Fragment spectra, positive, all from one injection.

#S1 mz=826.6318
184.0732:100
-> Likely formula C47H88NO8P ([M+H]+, ion C47H89NO8P+). Likely class: Glycerophospholipids. Confidence 0.99. RT 15.2 min. Collision energy 30.
Assigned peaks: m/z 184.0732 C5H15NO4P+

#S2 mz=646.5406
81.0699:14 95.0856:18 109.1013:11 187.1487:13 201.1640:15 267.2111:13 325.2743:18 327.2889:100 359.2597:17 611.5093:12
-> Likely formula C40H68O5 ([M+NH4]+, ion C40H72NO5+). Likely class: Glycerolipids. Confidence 0.95. RT 15.1 min. Collision energy 30.
Assigned peaks: m/z 327.2889 C20H39O3+; m/z 267.2111 C20H27+; m/z 201.1640 C15H21+; m/z 187.1487 C14H19+; m/z 109.1013 C8H13+; m/z 95.0856 C7H11+; m/z 81.0699 C6H9+

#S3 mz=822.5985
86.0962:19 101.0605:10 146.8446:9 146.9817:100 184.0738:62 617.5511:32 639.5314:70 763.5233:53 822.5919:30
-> Ion formula probably C45H86NNaO8P+. RT 15.0 min. Collision energy 30.
Assigned peaks: m/z 822.5919 C45H86NNaO8P+ (precursor); m/z 763.5233 C42H77NaO8P+ (C3H9N lost); m/z 146.9817 C2H5NaO4P+; m/z 101.0605 C5H9O2+; m/z 86.0962 C5H12N+

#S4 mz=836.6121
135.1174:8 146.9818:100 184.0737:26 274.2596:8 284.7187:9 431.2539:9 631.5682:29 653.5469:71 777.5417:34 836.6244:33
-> Lipid PC 38:2 (C46H88NO8P, [M+Na]+); chains and positions are not fixed. Another ion of the same compound would help confirm this. Confidence 0.92. RT 15.2 min. Collision energy 30.
Assigned peaks: m/z 631.5682 C44H73NO+•; m/z 146.9818 C2H5NaO4P+; m/z 135.1174 C10H15+

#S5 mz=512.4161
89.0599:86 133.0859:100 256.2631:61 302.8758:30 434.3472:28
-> The ion is C26H58NO8+. Likely class: Organooxygen compounds. Confidence 0.97. RT 15.1 min. Collision energy 30.
Assigned peaks: m/z 434.3472 C23H48NO6+ (C3H10O2 lost); m/z 256.2631 C16H34NO+; m/z 133.0859 C6H13O3+; m/z 89.0599 C4H9O2+

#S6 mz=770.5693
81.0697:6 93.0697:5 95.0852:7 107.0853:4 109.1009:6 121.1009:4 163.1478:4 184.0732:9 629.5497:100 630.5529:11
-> The ion is C43H81NO8P+. Likely class: Glycerophospholipids. Confidence 1.00. RT 15.1 min. Collision energy 30.
Assigned peaks: m/z 629.5497 C41H73O4+; m/z 184.0732 C5H15NO4P+; m/z 163.1478 C12H19+; m/z 121.1009 C9H13+; m/z 109.1009 C8H13+; m/z 107.0853 C8H11+; m/z 95.0852 C7H11+; m/z 93.0697 C7H9+; m/z 81.0697 C6H9+

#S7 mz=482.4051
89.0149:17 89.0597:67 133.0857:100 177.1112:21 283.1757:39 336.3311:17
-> Likely formula C25H52O7 ([M+NH4]+, ion C25H56NO7+). Likely class: Organooxygen compounds. Confidence 0.92. RT 15.1 min. Collision energy 30.
Possible structures for C25H52O7 [M+NH4]+ (probability): CCCCCCCCCCCCCOCCOCCOCCOCCOCCOCCO, p=0.28; CCCCCCCCCCCC(C)OCCOCCOCCOCCOCCOCCO (in silico), p=0.06; none of these, p=0.66

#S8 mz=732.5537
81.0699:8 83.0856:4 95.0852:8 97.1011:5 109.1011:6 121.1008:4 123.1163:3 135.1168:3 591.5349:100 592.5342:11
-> [M+H]+ of PE 35:1, C40H78NO8P (rule-based lipid annotation). RT 15.2 min. Collision energy 30.
Assigned peaks: m/z 591.5349 C38H71O4+; m/z 109.1011 C8H13+; m/z 97.1011 C7H13+; m/z 95.0852 C7H11+; m/z 81.0699 C6H9+

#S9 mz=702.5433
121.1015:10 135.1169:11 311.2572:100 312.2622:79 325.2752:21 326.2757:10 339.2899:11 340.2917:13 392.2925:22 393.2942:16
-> The ion is C39H77NO7P+. Likely class: Glycerophospholipids. Confidence 0.99. RT 15.1 min. Collision energy 30.
Assigned peaks: m/z 392.2925 C20H43NO4P+; m/z 325.2752 C23H35N+•; m/z 311.2572 C19H35O3+; m/z 135.1169 C10H15+; m/z 121.1015 C9H13+

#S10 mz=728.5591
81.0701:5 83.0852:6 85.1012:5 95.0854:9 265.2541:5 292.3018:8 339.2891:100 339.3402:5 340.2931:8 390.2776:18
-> Likely formula C41H78NO7P ([M+H]+, ion C41H79NO7P+). Likely class: Glycerophospholipids. Confidence 0.97. RT 15.1 min. Collision energy 30.
Assigned peaks: m/z 390.2776 C27H36NO+; m/z 339.2891 C21H39O3+; m/z 95.0854 C7H11+; m/z 85.1012 C6H13+; m/z 83.0852 C6H11+; m/z 81.0701 C6H9+

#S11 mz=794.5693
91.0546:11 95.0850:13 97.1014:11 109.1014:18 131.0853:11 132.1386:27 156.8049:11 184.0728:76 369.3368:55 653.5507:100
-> The ion is C45H81NO8P+. Likely class: Glycerophospholipids. Confidence 0.99. RT 15.1 min. Collision energy 30.
Assigned peaks: m/z 653.5507 C43H73O4+; m/z 184.0728 C5H15NO4P+; m/z 132.1386 C7H18NO+; m/z 131.0853 C10H11+; m/z 109.1014 C8H13+; m/z 97.1014 C7H13+; m/z 95.0850 C7H11+; m/z 91.0546 C7H7+

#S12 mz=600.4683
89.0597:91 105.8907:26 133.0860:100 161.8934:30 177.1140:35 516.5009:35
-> The ion is C30H66NO10+. Likely class: Organooxygen compounds. Confidence 0.99. RT 15.1 min. Collision energy 30.
Assigned peaks: m/z 177.1140 C11H15NO+•; m/z 133.0860 C6H13O3+; m/z 89.0597 C4H9O2+

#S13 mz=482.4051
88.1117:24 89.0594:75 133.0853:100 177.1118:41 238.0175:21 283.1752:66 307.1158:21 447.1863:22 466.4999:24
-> The ion is C25H56NO7+. Likely class: Organooxygen compounds. Confidence 0.98. RT 15.2 min. Collision energy 30.
Assigned peaks: m/z 283.1752 C12H27O7+

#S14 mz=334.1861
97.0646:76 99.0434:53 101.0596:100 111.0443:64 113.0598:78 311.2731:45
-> The ion is C15H28NO7+. Confidence 0.91. RT 15.0 min. Collision energy 30.
Assigned peaks: m/z 113.0598 C6H9O2+; m/z 111.0443 C6H7O2+; m/z 101.0596 C5H9O2+; m/z 99.0434 C5H7O2+; m/z 97.0646 C6H9O+

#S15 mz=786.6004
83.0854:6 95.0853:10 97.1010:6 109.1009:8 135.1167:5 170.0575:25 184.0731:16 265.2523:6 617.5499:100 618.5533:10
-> The ion is C44H85NO8P+. Likely class: Glycerophospholipids. Confidence 1.00. RT 15.1 min. Collision energy 30.
Assigned peaks: m/z 617.5499 C40H73O4+; m/z 265.2523 C18H33O+; m/z 184.0731 C5H15NO4P+; m/z 170.0575 C4H13NO4P+; m/z 135.1167 C10H15+; m/z 109.1009 C8H13+; m/z 97.1010 C7H13+; m/z 95.0853 C7H11+; m/z 83.0854 C6H11+

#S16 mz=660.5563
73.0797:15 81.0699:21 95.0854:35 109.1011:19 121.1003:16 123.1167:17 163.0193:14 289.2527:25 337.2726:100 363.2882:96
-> Likely formula C41H70O5 ([M+NH4]+, ion C41H74NO5+). Likely class: Glycerolipids. Confidence 0.97. RT 15.1 min. Collision energy 30.
Assigned peaks: m/z 363.2882 C23H39O3+; m/z 337.2726 C21H37O3+; m/z 289.2527 C20H33O+; m/z 123.1167 C9H15+; m/z 121.1003 C9H13+; m/z 109.1011 C8H13+; m/z 95.0854 C7H11+; m/z 81.0699 C6H9+

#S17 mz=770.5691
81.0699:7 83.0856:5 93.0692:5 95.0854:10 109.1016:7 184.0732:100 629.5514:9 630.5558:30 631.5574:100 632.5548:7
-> The ion is C43H81NO8P+. Likely class: Glycerophospholipids. Confidence 0.99. RT 15.0 min. Collision energy 30.
Assigned peaks: m/z 630.5558 C37H77NO4P+; m/z 184.0732 C5H15NO4P+; m/z 109.1016 C8H13+; m/z 95.0854 C7H11+; m/z 93.0692 C7H9+; m/z 83.0856 C6H11+; m/z 81.0699 C6H9+

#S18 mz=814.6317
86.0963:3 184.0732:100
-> PC 38:2, C46H88NO8P, [M+H]+; phosphatidylcholine by its class-specific fragments. RT 15.2 min. Collision energy 30.
Assigned peaks: m/z 184.0732 C5H15NO4P+

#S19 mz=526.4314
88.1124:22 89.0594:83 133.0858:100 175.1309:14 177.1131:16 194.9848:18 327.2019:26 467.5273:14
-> The ion is C27H60NO8+. Likely class: Organooxygen compounds. Confidence 0.99. RT 15.1 min. Collision energy 30.

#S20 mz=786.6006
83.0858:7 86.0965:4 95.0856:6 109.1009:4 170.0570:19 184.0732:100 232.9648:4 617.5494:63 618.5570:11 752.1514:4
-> PC 36:2, C44H84NO8P, [M+H]+; phosphatidylcholine by its class-specific fragments. Sum composition; the individual chains are not resolved. RT 15.2 min. Collision energy 30.
Assigned peaks: m/z 618.5570 C36H77NO4P+; m/z 617.5494 C40H73O4+; m/z 184.0732 C5H15NO4P+; m/z 170.0570 C4H13NO4P+; m/z 95.0856 C7H11+; m/z 83.0858 C6H11+

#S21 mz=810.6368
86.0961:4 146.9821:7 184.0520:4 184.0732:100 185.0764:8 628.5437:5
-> The ion is C47H89NO7P+. Likely class: Glycerophospholipids. Confidence 0.98. RT 15.1 min. Collision energy 30.
Assigned peaks: m/z 628.5437 C44H70NO+; m/z 184.0732 C5H15NO4P+; m/z 86.0961 C5H12N+

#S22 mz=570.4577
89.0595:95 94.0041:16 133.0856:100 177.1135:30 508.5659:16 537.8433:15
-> The ion is C29H64NO9+. Likely class: Organooxygen compounds. Confidence 0.97. RT 15.2 min. Collision energy 30.
Assigned peaks: m/z 177.1135 C11H15NO+•; m/z 133.0856 C6H13O3+; m/z 89.0595 C4H9O2+

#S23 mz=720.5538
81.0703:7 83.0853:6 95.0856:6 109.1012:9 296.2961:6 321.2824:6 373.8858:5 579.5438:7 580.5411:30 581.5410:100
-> The ion is C39H79NO8P+. Likely class: Glycerophospholipids. Confidence 0.93. RT 15.2 min. Collision energy 30.
Assigned peaks: m/z 109.1012 C8H13+; m/z 95.0856 C7H11+; m/z 83.0853 C6H11+; m/z 81.0703 C6H9+

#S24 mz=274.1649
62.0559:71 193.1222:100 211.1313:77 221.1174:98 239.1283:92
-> The ion is C13H24NO5+. Confidence 0.97. RT 15.2 min. Collision energy 30.
Assigned peaks: m/z 239.1283 C13H19O4+ (H2O + NH3 lost); m/z 221.1174 C13H17O3+ (2 H2O + NH3 lost); m/z 193.1222 C12H17O2+ (CH7NO3 lost)

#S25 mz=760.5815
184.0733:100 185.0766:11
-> Likely formula C42H82NO8P ([M+H]+, ion C42H83NO8P+). Likely class: Glycerophospholipids. Confidence 0.93. RT 15.1 min. Collision energy 30.
Assigned peaks: m/z 184.0733 C5H15NO4P+

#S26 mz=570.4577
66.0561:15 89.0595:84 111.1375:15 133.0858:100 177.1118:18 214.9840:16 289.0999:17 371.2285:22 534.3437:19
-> Likely formula C29H60O9 ([M+NH4]+, ion C29H64NO9+). Likely class: Organooxygen compounds. Confidence 0.92. RT 15.1 min. Collision energy 30.
Possible structures for C29H60O9 [M+NH4]+ (probability): CCCCCCCCCCCC(C)OCCOCCOCCOCCOCCOCCOCCOCCO, p=0.26; CCCCCCCCCCCCCOCCOCCOCCOCCOCCOCCOCCOCCO, p=0.14; CCCCCCCCCCC(CC)OCCOCCOCCOCCOCCOCCOCCOCCO (in silico), p=0.04; CCCCCCC(CCCCCC)OCCOCCOCCOCCOCCOCCOCCOCCO (in silico), p=0.03; none of these, p=0.53
Assigned peaks: m/z 177.1118 C8H17O4+; m/z 133.0858 C6H13O3+; m/z 89.0595 C4H9O2+

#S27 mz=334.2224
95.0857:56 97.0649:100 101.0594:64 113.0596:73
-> The ion is C16H32NO6+. Confidence 0.90. RT 15.1 min. Collision energy 30.
Assigned peaks: m/z 113.0596 C6H9O2+; m/z 101.0594 C5H9O2+; m/z 97.0649 C6H9O+; m/z 95.0857 C7H11+

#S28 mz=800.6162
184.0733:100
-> Likely formula C45H86NO8P ([M+H]+, ion C45H87NO8P+). Likely class: Glycerophospholipids. Confidence 0.98. RT 15.2 min. Collision energy 30.
Assigned peaks: m/z 184.0733 C5H15NO4P+

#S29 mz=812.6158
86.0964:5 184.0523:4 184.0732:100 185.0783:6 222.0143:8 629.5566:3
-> [M+H]+ of PC 38:3, C46H86NO8P (rule-based lipid annotation). RT 15.0 min. Collision energy 30.
Assigned peaks: m/z 184.0732 C5H15NO4P+; m/z 86.0964 C5H12N+

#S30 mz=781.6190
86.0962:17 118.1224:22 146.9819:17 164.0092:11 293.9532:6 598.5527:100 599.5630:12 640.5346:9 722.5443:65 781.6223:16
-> Likely formula C43H87N2O6P ([M+Na]+, ion C43H87N2NaO6P+). Likely class: Sphingolipids. Confidence 0.93. RT 15.2 min. Collision energy 30.
Assigned peaks: m/z 781.6223 C43H87N2NaO6P+ (precursor); m/z 722.5443 C40H78NNaO6P+ (C3H9N lost); m/z 598.5527 C38H73NNaO2+; m/z 146.9819 C2H5NaO4P+; m/z 118.1224 C6H16NO+; m/z 86.0962 C5H12N+

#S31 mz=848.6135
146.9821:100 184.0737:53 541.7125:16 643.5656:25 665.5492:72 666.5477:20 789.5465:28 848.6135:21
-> Ion formula probably C47H88NNaO8P+. RT 15.2 min. Collision energy 30.
Assigned peaks: m/z 848.6135 C47H88NNaO8P+ (precursor); m/z 665.5492 C44H73O4+; m/z 643.5656 C42H75O4+; m/z 146.9821 C2H5NaO4P+

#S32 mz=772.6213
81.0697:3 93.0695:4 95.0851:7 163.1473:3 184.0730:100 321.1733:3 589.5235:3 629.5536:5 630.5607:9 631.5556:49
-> Lipid PC O-36:2 (C44H86NO7P, [M+H]+); chains and positions are not fixed. Confidence 0.92. RT 15.1 min. Collision energy 30.
Assigned peaks: m/z 184.0730 C5H15NO4P+; m/z 95.0851 C7H11+

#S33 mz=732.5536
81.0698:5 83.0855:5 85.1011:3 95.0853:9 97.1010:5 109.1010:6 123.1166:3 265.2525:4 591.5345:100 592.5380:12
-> Fragments are those of a phosphatidylethanolamine. Mass fits PE 35:1, C40H78NO8P, as [M+H]+. RT 15.1 min. Collision energy 30.
Assigned peaks: m/z 591.5345 C38H71O4+; m/z 265.2525 C18H33O+; m/z 109.1010 C8H13+; m/z 97.1010 C7H13+; m/z 95.0853 C7H11+; m/z 83.0855 C6H11+; m/z 81.0698 C6H9+

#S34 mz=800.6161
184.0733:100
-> Likely formula C45H86NO8P ([M+H]+, ion C45H87NO8P+). Likely class: Glycerophospholipids. Confidence 0.98. RT 15.1 min. Collision energy 30.
Assigned peaks: m/z 184.0733 C5H15NO4P+

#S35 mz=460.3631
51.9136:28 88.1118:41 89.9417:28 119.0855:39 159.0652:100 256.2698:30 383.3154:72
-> The ion is C25H50NO6+. Confidence 0.96. RT 15.0 min. Collision energy 30.
Assigned peaks: m/z 383.3154 C23H43O4+ (C2H7NO2 lost); m/z 159.0652 C7H11O4+; m/z 119.0855 C9H11+

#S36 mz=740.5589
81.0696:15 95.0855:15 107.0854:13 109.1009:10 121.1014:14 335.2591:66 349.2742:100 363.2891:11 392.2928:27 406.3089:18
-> The ion is C42H79NO7P+. Likely class: Glycerophospholipids. Confidence 0.99. RT 15.2 min. Collision energy 30.
Assigned peaks: m/z 406.3089 C28H40NO+; m/z 392.2928 C27H38NO+; m/z 363.2891 C23H39O3+; m/z 121.1014 C9H13+; m/z 109.1009 C8H13+; m/z 107.0854 C8H11+; m/z 95.0855 C7H11+; m/z 81.0696 C6H9+

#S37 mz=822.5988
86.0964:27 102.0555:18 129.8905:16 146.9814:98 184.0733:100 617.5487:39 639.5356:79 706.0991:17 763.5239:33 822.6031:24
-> The ion is C45H86NNaO8P+. Likely class: Glycerophospholipids. Another ion of the same compound would help confirm this. Confidence 0.97. RT 15.1 min. Collision energy 30.
Assigned peaks: m/z 822.6031 C45H86NNaO8P+ (precursor); m/z 763.5239 C42H77NaO8P+ (C3H9N lost); m/z 617.5487 C40H73O4+; m/z 146.9814 C2H5NaO4P+; m/z 102.0555 C4H8NO2+; m/z 86.0964 C5H12N+

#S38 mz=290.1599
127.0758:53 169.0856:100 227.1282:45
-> Likely formula C13H20O6 ([M+NH4]+, ion C13H24NO6+). Confidence 0.95. RT 15.2 min. Collision energy 30.
Assigned peaks: m/z 227.1282 C12H19O4+ (CH5NO2 lost); m/z 169.0856 C9H13O3+; m/z 127.0758 C7H11O2+

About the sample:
Source: Caenorhabditis elegans
MS platform: Thermo Orbitrap ID-X Tribrid
Study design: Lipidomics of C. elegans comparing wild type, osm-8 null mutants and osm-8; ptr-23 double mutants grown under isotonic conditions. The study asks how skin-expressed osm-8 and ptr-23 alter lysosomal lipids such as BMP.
Medium: NGM plates with OP50, 51 mM NaCl
Genotype: wild type
Time: day 1 adult
Material: whole worms (day 1 adults)
Method: positive mode lipidomics, C18
Title: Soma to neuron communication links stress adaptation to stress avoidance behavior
